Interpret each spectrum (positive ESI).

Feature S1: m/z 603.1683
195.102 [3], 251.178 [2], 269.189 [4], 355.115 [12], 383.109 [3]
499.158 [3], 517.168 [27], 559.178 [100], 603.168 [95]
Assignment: Likely formula C27H32O14 ([M+Na]+, ion C27H32NaO14+). Eluted at 6.1 min.
Assigned peaks: 603.168 = precursor | 559.178 = C26H32NaO12+ | 517.168 = C24H30NaO11+ | 355.115 = C18H20NaO6+

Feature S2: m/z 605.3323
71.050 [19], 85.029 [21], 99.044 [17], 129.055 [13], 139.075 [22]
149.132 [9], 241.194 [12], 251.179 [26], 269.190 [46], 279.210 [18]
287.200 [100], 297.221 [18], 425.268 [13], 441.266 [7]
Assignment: Composition C33H49O10+; not identified further. Class: Steroids and steroid derivatives. Eluted at 5.7 min.
Assigned peaks: 425.268 = C27H37O4+ | 297.221 = C21H29O+ | 287.200 = C19H27O2+ | 279.210 = C21H27+ | 269.190 = C19H25O+ | 251.179 = C19H23+ | 241.194 = C18H25+ | 149.132 = C11H17+ | 139.075 = C8H11O2+ | 129.055 = C6H9O3+ | 99.044 = C5H7O2+ | 85.029 = C4H5O2+ | 71.050 = C4H7O+

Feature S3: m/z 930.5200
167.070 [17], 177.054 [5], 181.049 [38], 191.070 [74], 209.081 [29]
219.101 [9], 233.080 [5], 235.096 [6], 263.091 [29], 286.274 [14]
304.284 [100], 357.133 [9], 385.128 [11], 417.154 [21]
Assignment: Unknown. Eluted at 7.4 min.

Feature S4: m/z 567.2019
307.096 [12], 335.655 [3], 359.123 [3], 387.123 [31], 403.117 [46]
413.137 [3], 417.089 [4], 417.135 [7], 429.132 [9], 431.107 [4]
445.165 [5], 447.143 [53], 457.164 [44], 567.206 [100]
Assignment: No confident match or formula. Eluted at 6.3 min.

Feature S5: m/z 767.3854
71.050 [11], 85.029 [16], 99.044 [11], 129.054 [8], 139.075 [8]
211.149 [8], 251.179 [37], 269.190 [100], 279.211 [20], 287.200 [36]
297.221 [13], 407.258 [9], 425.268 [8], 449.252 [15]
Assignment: Composition C39H59O15+; not identified further. Class: Steroids and steroid derivatives. Eluted at 5.7 min.
Assigned peaks: 449.252 = C25H37O7+ | 425.268 = C27H37O4+ | 407.258 = C27H35O3+ | 297.221 = C21H29O+ | 287.200 = C19H27O2+ | 279.211 = C21H27+ | 269.190 = C19H25O+ | 251.179 = C19H23+ | 211.149 = C16H19+ | 139.075 = C8H11O2+ | 129.054 = C6H9O3+ | 99.044 = C5H7O2+ | 85.029 = C4H5O2+ | 71.050 = C4H7O+

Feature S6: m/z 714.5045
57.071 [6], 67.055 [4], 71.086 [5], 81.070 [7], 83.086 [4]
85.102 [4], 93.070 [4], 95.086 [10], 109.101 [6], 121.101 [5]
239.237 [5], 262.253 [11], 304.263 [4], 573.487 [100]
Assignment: phosphatidylethanolamine; PE 34:3; C39H72NO8P; [M+H]+. Sum composition; the individual chains are not resolved. Eluted at 8.5 min.
Assigned peaks: 573.487 = C37H65O4+ | 262.253 = C18H32N+ | 239.237 = C16H31O+ | 121.101 = C9H13+ | 109.101 = C8H13+ | 95.086 = C7H11+ | 83.086 = C6H11+ | 81.070 = C6H9+ | 71.086 = C5H11+ | 57.071 = C4H9+

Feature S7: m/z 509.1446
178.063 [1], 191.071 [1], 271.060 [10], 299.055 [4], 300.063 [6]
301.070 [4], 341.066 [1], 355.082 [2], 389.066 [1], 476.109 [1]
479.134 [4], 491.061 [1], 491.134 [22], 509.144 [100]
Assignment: Likely formula C27H24O10 ([M+H]+, ion C27H25O10+). Eluted at 7.0 min.
Assigned peaks: 509.144 = precursor | 491.134 = C27H23O9+ | 479.134 = C26H23O9+ | 355.082 = C19H15O7+ | 301.070 = C16H13O6+ | 300.063 = C16H12O6+• | 299.055 = C16H11O6+ | 271.060 = C15H11O5+

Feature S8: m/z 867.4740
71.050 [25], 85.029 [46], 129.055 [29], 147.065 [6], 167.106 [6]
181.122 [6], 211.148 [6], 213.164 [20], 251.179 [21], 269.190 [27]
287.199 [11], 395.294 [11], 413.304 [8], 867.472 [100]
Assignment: Composition C45H71O16+; not identified further. Eluted at 5.8 min.
Assigned peaks: 867.472 = precursor | 413.304 = C27H41O3+ | 395.294 = C27H39O2+ | 269.190 = C19H25O+ | 251.179 = C19H23+ | 213.164 = C16H21+ | 211.148 = C16H19+ | 181.122 = C11H17O2+ | 167.106 = C10H15O2+ | 147.065 = C6H11O4+ | 129.055 = C6H9O3+ | 85.029 = C4H5O2+ | 71.050 = C4H7O+

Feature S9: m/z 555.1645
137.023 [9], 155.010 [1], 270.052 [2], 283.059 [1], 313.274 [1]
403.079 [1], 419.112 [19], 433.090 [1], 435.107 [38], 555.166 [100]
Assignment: Unassigned. Eluted at 7.4 min.

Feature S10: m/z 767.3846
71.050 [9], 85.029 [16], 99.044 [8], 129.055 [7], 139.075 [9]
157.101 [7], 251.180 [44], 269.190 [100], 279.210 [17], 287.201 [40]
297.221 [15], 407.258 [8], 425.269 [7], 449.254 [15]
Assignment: Composition C39H59O15+; not identified further. Class: Steroids and steroid derivatives. Eluted at 6.2 min.
Assigned peaks: 449.254 = C25H37O7+ | 425.269 = C27H37O4+ | 407.258 = C27H35O3+ | 297.221 = C21H29O+ | 287.201 = C19H27O2+ | 279.210 = C21H27+ | 269.190 = C19H25O+ | 251.180 = C19H23+ | 157.101 = C12H13+ | 139.075 = C8H11O2+ | 129.055 = C6H9O3+ | 99.044 = C5H7O2+ | 85.029 = C4H5O2+ | 71.050 = C4H7O+

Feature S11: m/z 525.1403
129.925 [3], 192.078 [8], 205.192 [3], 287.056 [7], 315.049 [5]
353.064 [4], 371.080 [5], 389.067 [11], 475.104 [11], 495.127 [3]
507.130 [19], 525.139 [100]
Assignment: Likely formula C27H24O11 ([M+H]+, ion C27H25O11+). Eluted at 5.8 min.
Assigned peaks: 525.139 = precursor | 507.130 = C27H23O10+ | 495.127 = C26H23O10+ | 475.104 = C26H19O9+ | 389.067 = C22H13O7+ | 353.064 = C19H13O7+ | 315.049 = C16H11O7+ | 287.056 = C15H11O6+ | 192.078 = C11H12O3+•

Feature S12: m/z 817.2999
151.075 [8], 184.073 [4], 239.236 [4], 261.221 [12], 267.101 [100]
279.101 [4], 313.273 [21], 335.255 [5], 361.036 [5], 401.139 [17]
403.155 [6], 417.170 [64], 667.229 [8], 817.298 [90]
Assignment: No confident match or formula. Eluted at 7.4 min.

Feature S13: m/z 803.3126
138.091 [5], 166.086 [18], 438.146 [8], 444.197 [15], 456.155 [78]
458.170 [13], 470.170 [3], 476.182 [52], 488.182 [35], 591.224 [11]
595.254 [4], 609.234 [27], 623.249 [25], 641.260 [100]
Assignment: Likely formula C41H46N4O13 ([M+H]+, ion C41H47N4O13+). Eluted at 6.5 min.
Assigned peaks: 623.249 = C35H35N4O7+ | 488.182 = C27H26N3O6+ | 476.182 = C26H26N3O6+ | 458.170 = C26H24N3O5+ | 456.155 = C26H22N3O5+ | 438.146 = C26H20N3O4+ | 166.086 = C9H12NO2+ | 138.091 = C8H12NO+

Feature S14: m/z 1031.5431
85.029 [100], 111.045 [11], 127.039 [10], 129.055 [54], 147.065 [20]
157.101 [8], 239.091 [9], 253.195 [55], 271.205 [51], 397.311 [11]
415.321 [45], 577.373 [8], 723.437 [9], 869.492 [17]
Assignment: Composition C51H83O21+; not identified further. Eluted at 5.7 min.
Assigned peaks: 869.492 = C45H73O16+ | 723.437 = C32H67O17+ | 577.373 = C33H53O8+ | 415.321 = C27H43O3+ | 397.311 = C27H41O2+ | 271.205 = C19H27O+ | 253.195 = C19H25+ | 239.091 = C12H15O5+ | 157.101 = C12H13+ | 147.065 = C6H11O4+ | 129.055 = C6H9O3+ | 127.039 = C6H7O3+ | 111.045 = C6H7O2+ | 85.029 = C4H5O2+
Candidates, with the chance of each: Protodioscin, CC(CCC1(O)OC2CC3C4CC=C5CC(OC6OC(CO)C(OC7OC(C)C(O)C(O)C7O)C(O)C6OC6OC(C)C(O)C(O)C6O)CCC5(C)C4CCC3(C)C2C1C)COC1OC(CO)C(O)C(O)C1O as [M+H-H2O]+ 0.29 | Pseudoprotodioscin, CC1=C(CCC(C)COC2OC(CO)C(O)C(O)C2O)OC2CC3C4CC=C5CC(OC6OC(CO)C(OC7OC(C)C(O)C(O)C7O)C(O)C6OC6OC(C)C(O)C(O)C6O)CCC5(C)C4CCC3(C)C12 as [M+H]+ 0.06 | CC(CCC1(O)OC2CC3C4CC=C5CC(OC6OC(CO)C(O)C(OC7OC(C)C(O)C(O)C7O)C6OC6OC(C)C(O)C(O)C6O)CCC5(C)C4CCC3(C)C2C1C)COC1OC(CO)C(O)C(O)C1O as [M+H-H2O]+ 0.04 | not listed 0.61

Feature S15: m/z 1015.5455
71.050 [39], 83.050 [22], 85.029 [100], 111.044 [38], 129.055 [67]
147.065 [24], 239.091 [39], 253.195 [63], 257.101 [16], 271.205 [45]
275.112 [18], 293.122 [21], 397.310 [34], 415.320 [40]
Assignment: Likely formula C51H82O20 ([M+H]+, ion C51H83O20+). Eluted at 7.5 min.
Assigned peaks: 415.320 = C27H43O3+ | 397.310 = C27H41O2+ | 293.122 = C12H21O8+ | 275.112 = C12H19O7+ | 271.205 = C19H27O+ | 257.101 = C12H17O6+ | 253.195 = C19H25+ | 239.091 = C12H15O5+ | 147.065 = C6H11O4+ | 129.055 = C6H9O3+ | 111.044 = C6H7O2+ | 85.029 = C4H5O2+ | 83.050 = C5H7O+ | 71.050 = C4H7O+

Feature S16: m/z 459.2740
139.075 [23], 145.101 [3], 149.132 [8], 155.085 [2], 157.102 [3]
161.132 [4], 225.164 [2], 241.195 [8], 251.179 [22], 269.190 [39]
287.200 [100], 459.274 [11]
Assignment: Composition C27H39O6+; not identified further. Eluted at 6.0 min.
Assigned peaks: 459.274 = precursor | 287.200 = C19H27O2+ | 269.190 = C19H25O+ | 251.179 = C19H23+ | 241.195 = C18H25+ | 149.132 = C11H17+ | 139.075 = C8H11O2+

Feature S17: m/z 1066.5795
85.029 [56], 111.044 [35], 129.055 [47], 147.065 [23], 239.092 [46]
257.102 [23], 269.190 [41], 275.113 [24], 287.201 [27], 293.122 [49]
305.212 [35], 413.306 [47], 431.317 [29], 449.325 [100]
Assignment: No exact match. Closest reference: Pennogenin rahamnosyl chacotrioside, CC1CCC2(OC1)OC1CC3C4CC=C5CC(OC6OC(CO)C(OC7OC(C)C(OC8OC(C)C(O)C(O)C8O)C(O)C7O)C(O)C6OC6OC(C)C(O)C(O)C6O)CCC5(C)C4CCC3(C)C1C2C ([M+NH4]+ 1032.5738), shifted by +34.0055 (+H2O2). 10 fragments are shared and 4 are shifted. That gives C51H84O22 ([M+NH4]+). Treat the relationship as a lead only. Eluted at 6.7 min.
Assigned peaks: 449.325 = C27H45O5+ | 431.317 = C27H43O4+ | 305.212 = C19H29O3+ | 293.122 = C12H21O8+ | 287.201 = C19H27O2+ | 275.113 = C12H19O7+ | 257.102 = C12H17O6+ | 239.092 = C12H15O5+ | 147.065 = C6H11O4+ | 129.055 = C6H9O3+ | 111.044 = C6H7O2+ | 85.029 = C4H5O2+

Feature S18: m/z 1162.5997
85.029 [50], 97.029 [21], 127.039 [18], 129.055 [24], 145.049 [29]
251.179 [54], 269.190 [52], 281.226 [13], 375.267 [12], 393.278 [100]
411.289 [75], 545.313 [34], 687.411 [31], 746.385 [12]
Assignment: Composition C56H92NO24+; not identified further. Class: Steroids and steroid derivatives. Eluted at 7.2 min.
Assigned peaks: 746.385 = C40H58O13+• | 687.411 = C39H59O10+ | 411.289 = C27H39O3+ | 393.278 = C27H37O2+ | 375.267 = C27H35O+ | 281.226 = C21H29+ | 269.190 = C19H25O+ | 251.179 = C19H23+ | 145.049 = C6H9O4+ | 129.055 = C6H9O3+ | 127.039 = C6H7O3+ | 97.029 = C5H5O2+ | 85.029 = C4H5O2+

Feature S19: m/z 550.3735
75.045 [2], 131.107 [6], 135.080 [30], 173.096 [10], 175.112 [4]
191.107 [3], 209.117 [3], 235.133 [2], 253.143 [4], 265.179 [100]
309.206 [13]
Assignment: Composition C31H52NO7+; not identified further. Eluted at 8.4 min.
Assigned peaks: 309.206 = C18H29O4+ | 265.179 = C16H25O3+ | 253.143 = C14H21O4+ | 173.096 = C12H13O+ | 135.080 = C9H11O+ | 131.107 = C7H15O2+

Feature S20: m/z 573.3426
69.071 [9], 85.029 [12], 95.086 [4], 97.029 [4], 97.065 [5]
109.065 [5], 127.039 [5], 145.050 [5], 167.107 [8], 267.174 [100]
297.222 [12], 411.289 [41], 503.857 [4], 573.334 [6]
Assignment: Composition C33H49O8+; not identified further. Class: Steroids and steroid derivatives. Eluted at 6.4 min.
Assigned peaks: 411.289 = C27H39O3+ | 297.222 = C21H29O+ | 267.174 = C19H23O+ | 167.107 = C10H15O2+ | 145.050 = C6H9O4+ | 127.039 = C6H7O3+ | 109.065 = C7H9O+ | 97.065 = C6H9O+ | 97.029 = C5H5O2+ | 85.029 = C4H5O2+ | 69.071 = C5H9+

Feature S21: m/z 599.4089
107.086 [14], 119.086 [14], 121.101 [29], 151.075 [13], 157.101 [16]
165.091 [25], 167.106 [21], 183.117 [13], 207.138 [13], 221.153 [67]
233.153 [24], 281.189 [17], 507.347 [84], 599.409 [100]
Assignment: Composition C40H55O4+; not identified further. Class: Prenol lipids. Eluted at 7.3 min.
Assigned peaks: 599.409 = precursor | 507.347 = C33H47O4+ | 281.189 = C20H25O+ | 233.153 = C15H21O2+ | 221.153 = C14H21O2+ | 207.138 = C13H19O2+ | 183.117 = C14H15+ | 167.106 = C10H15O2+ | 165.091 = C10H13O2+ | 157.101 = C12H13+ | 151.075 = C9H11O2+ | 121.101 = C9H13+ | 119.086 = C9H11+ | 107.086 = C8H11+

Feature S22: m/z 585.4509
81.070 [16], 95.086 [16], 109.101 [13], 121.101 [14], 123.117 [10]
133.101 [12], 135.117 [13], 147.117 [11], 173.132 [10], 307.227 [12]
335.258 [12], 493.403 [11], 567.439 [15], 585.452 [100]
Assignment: Composition C37H61O5+; not identified further. Eluted at 8.4 min.
Assigned peaks: 585.452 = precursor | 567.439 = C37H59O4+ | 493.403 = C34H53O2+ | 335.258 = C21H35O3+ | 307.227 = C19H31O3+ | 173.132 = C13H17+ | 147.117 = C11H15+ | 135.117 = C10H15+ | 133.101 = C10H13+ | 123.117 = C9H15+ | 121.101 = C9H13+ | 109.101 = C8H13+ | 95.086 = C7H11+ | 81.070 = C6H9+

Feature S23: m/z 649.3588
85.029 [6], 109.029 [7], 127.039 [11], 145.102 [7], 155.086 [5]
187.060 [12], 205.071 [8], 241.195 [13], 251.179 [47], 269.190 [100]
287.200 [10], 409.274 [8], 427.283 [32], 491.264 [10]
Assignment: Likely formula C35H52O11 ([M+H]+, ion C35H53O11+). Eluted at 5.9 min.
Assigned peaks: 491.264 = C27H39O8+ | 427.283 = C27H39O4+ | 409.274 = C27H37O3+ | 287.200 = C19H27O2+ | 269.190 = C19H25O+ | 251.179 = C19H23+ | 241.195 = C18H25+ | 205.071 = C8H13O6+ | 187.060 = C8H11O5+ | 155.086 = C12H11+ | 145.102 = C11H13+ | 127.039 = C6H7O3+ | 109.029 = C6H5O2+ | 85.029 = C4H5O2+

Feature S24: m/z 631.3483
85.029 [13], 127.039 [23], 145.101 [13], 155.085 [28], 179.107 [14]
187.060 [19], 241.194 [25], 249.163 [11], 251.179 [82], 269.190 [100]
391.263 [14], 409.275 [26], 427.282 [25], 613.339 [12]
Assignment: Composition C35H51O10+; not identified further. Class: Steroids and steroid derivatives. Eluted at 5.9 min.
Assigned peaks: 613.339 = C35H49O9+ | 409.275 = C27H37O3+ | 391.263 = C27H35O2+ | 269.190 = C19H25O+ | 251.179 = C19H23+ | 249.163 = C19H21+ | 241.194 = C18H25+ | 187.060 = C8H11O5+ | 179.107 = C11H15O2+ | 155.085 = C12H11+ | 145.101 = C11H13+ | 127.039 = C6H7O3+ | 85.029 = C4H5O2+

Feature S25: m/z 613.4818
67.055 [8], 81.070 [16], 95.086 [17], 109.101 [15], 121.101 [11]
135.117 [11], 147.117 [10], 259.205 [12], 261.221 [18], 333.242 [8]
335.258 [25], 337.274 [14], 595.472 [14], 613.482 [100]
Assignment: Composition C39H65O5+; not identified further. Class: Glycerolipids. Eluted at 7.5 min.
Assigned peaks: 613.482 = precursor | 595.472 = C39H63O4+ | 337.274 = C21H37O3+ | 335.258 = C21H35O3+ | 333.242 = C21H33O3+ | 261.221 = C18H29O+ | 259.205 = C18H27O+ | 147.117 = C11H15+ | 135.117 = C10H15+ | 121.101 = C9H13+ | 109.101 = C8H13+ | 95.086 = C7H11+ | 81.070 = C6H9+ | 67.055 = C5H7+

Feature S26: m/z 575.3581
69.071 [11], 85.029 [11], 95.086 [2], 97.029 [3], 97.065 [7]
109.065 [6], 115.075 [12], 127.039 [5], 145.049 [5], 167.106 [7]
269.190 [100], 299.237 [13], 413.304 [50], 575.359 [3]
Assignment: Composition C33H51O8+; not identified further. Class: Steroids and steroid derivatives. Eluted at 6.5 min.
Assigned peaks: 575.359 = precursor | 413.304 = C27H41O3+ | 299.237 = C21H31O+ | 269.190 = C19H25O+ | 167.106 = C10H15O2+ | 145.049 = C6H9O4+ | 127.039 = C6H7O3+ | 115.075 = C6H11O2+ | 109.065 = C7H9O+ | 97.065 = C6H9O+ | 85.029 = C4H5O2+ | 69.071 = C5H9+
Candidates, with the chance of each: CC1=C(CCC(C)COC2OC(CO)C(O)C(O)C2O)OC2CC3C4CCC5=CC(=O)CCC5(C)C4CCC3(C)C12 as [M+H]+ 0.08 | CC(CCC1(O)OC2CC3C4CCC5=CC(=O)CCC5(C)C4CCC3(C)C2C1C)COC1OC(CO)C(O)C(O)C1O as [M+H-H2O]+ 0.04 | not listed 0.88

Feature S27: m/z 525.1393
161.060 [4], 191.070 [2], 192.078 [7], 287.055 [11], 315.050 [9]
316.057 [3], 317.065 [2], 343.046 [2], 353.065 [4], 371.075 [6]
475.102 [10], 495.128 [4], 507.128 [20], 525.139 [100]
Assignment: Likely formula C27H24O11 ([M+H]+, ion C27H25O11+). Eluted at 7.0 min.
Assigned peaks: 525.139 = precursor | 507.128 = C27H23O10+ | 495.128 = C26H23O10+ | 475.102 = C26H19O9+ | 371.075 = C19H15O8+ | 353.065 = C19H13O7+ | 343.046 = C17H11O8+ | 317.065 = C16H13O7+ | 316.057 = C16H12O7+• | 315.050 = C16H11O7+ | 287.055 = C15H11O6+ | 192.078 = C11H12O3+• | 191.070 = C11H11O3+ | 161.060 = C10H9O2+
Candidates for C27H24O11 [M+H]+, with the chance of each: Palstatin, COc1cc(C2Oc3cc(-c4cc(=O)c5c(O)cc(O)cc5o4)cc(OC)c3OC2CO)cc(OC)c1O 0.16 | not listed 0.84

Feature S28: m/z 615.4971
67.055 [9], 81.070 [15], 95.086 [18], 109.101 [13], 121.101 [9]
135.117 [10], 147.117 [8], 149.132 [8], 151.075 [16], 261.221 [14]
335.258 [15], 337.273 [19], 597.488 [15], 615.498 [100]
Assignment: Likely formula C39H66O5 ([M+H]+, ion C39H67O5+). Class: Glycerolipids. Eluted at 7.8 min.
Assigned peaks: 615.498 = precursor | 597.488 = C39H65O4+ | 337.273 = C21H37O3+ | 335.258 = C21H35O3+ | 261.221 = C18H29O+ | 151.075 = C9H11O2+ | 149.132 = C11H17+ | 147.117 = C11H15+ | 135.117 = C10H15+ | 121.101 = C9H13+ | 109.101 = C8H13+ | 95.086 = C7H11+ | 81.070 = C6H9+ | 67.055 = C5H7+

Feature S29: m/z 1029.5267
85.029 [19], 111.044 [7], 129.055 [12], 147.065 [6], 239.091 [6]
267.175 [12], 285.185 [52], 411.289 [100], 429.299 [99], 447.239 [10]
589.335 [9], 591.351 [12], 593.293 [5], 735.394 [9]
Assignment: Composition C51H81O21+; not identified further. Eluted at 6.9 min.
Assigned peaks: 735.394 = C39H59O13+ | 591.351 = C33H51O9+ | 589.335 = C33H49O9+ | 447.239 = C25H35O7+ | 429.299 = C27H41O4+ | 411.289 = C27H39O3+ | 285.185 = C19H25O2+ | 267.175 = C19H23O+ | 239.091 = C12H15O5+ | 147.065 = C6H11O4+ | 129.055 = C6H9O3+ | 111.044 = C6H7O2+ | 85.029 = C4H5O2+

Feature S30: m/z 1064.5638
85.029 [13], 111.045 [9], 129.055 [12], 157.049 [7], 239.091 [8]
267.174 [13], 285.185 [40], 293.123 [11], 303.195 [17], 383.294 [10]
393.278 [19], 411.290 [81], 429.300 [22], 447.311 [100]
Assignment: Likely formula C51H82O22 ([M+NH4]+, ion C51H86NO22+). Class: Steroids and steroid derivatives. Eluted at 6.9 min.
Assigned peaks: 447.311 = C27H43O5+ | 429.300 = C27H41O4+ | 411.290 = C27H39O3+ | 393.278 = C27H37O2+ | 383.294 = C26H39O2+ | 303.195 = C19H27O3+ | 293.123 = C12H21O8+ | 285.185 = C19H25O2+ | 267.174 = C19H23O+ | 239.091 = C12H15O5+ | 157.049 = C7H9O4+ | 129.055 = C6H9O3+ | 111.045 = C6H7O2+ | 85.029 = C4H5O2+

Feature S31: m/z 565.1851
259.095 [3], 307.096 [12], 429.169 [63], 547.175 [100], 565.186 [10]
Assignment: Tentative composition C34H29O8+. Eluted at 7.9 min.
Assigned peaks: 565.186 = precursor | 547.175 = C34H27O7+ | 429.169 = C27H25O5+ | 307.096 = C19H15O4+
Candidates for C34H28O8 [M+H]+, with the chance of each: O=C1CC2C3=C(OC(c4ccccc4)CC3=O)C3C(C4C=C5OC(c6ccccc6)CC(=O)C53C3CC(=O)OC43)C2O1 0.20 | O=C1CC2C(=C(O)C=Cc3ccccc3)C(=O)C3C(C4C=C5OC(c6ccccc6)CC(=O)C53C3CC(=O)OC43)C2O1 0.05 | not listed 0.75

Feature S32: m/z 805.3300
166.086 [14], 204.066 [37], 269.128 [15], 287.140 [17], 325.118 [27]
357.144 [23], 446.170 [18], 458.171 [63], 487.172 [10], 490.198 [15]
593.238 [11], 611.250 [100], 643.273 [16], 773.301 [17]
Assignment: [M+H]+ of Ep-PxB-5 (C41H48N4O13); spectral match. C=CC1=C(C)C(=Cc2[nH]c(C3c4[nH]c(Cc5[nH]c(C=O)c(C)c5CCOC5OC(CO)C(O)C(O)C5O)c(C)c4C(=O)C3C(=O)OC)c(CCC(=O)O)c2C)NC1=O No standard was run, so an isomer is possible. Eluted at 5.9 min.
Assigned peaks: 773.301 = C40H45N4O12+ | 643.273 = C34H43O12+ | 490.198 = C27H28N3O6+ | 487.172 = C24H27N2O9+ | 458.171 = C26H24N3O5+ | 446.170 = C25H24N3O5+ | 357.144 = C19H21N2O5+ | 325.118 = C18H17N2O4+ | 287.140 = C16H19N2O3+ | 269.128 = C16H17N2O2+ | 204.066 = C11H10NO3+ | 166.086 = C9H12NO2+

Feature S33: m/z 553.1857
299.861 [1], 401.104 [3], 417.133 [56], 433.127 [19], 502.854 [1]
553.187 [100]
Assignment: Not annotated. Eluted at 6.0 min.

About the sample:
Sample origin: Arisaema triphyllum
Acquired on: Orbitrap Fusion
Material: leaf
Setting: botanical garden, adult live plants
Title: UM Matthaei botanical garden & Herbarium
